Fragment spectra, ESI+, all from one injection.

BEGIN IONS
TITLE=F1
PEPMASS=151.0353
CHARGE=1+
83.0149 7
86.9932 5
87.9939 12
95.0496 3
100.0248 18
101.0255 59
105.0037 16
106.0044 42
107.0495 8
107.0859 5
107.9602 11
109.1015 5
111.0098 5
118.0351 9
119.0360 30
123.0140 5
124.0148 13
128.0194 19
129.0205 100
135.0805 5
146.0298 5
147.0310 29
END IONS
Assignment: No confident match or formula. Retention 0.8 min.

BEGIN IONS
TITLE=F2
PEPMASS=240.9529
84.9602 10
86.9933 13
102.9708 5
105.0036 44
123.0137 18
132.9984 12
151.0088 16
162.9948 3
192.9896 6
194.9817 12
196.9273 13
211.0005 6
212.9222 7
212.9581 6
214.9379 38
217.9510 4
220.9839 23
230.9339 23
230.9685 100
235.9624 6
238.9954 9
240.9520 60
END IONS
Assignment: Unassigned. Retention 0.9 min.

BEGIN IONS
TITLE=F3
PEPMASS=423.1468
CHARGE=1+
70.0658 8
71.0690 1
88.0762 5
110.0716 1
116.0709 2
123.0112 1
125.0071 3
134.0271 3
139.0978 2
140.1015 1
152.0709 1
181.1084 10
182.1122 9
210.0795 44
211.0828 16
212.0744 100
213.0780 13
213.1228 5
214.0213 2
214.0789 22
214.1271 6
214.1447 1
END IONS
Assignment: Not annotated. Retention 1.3 min.

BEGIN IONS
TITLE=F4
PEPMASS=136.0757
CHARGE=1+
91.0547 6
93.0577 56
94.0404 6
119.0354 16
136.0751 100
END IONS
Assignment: Ion formula C8H10NO+; adduct and structure open. Retention 1.2 min.

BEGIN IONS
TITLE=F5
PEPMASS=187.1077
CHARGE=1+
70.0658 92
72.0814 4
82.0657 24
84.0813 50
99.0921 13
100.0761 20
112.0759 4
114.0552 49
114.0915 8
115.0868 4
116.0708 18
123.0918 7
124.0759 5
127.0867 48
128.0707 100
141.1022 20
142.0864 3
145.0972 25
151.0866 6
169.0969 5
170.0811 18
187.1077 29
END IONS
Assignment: Ion formula C8H15N2O3+; adduct and structure open. Class: Carboxylic acids and derivatives. Retention 1.2 min.

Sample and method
Organism or sample type: Streptomyces scabiei
Instrument: Q Exactive
Study design: Streptomyces scabiei 87.22 was grown on three media (modified MYM, YMS and OBA) and extracted with ethyl acetate. Medium-only controls were run alongside cultures to separate strain metabolites from medium background.
Strain: 87.22
Extract: ethyl acetate
Medium: modified MYM agar
Genotype: wild type
Title: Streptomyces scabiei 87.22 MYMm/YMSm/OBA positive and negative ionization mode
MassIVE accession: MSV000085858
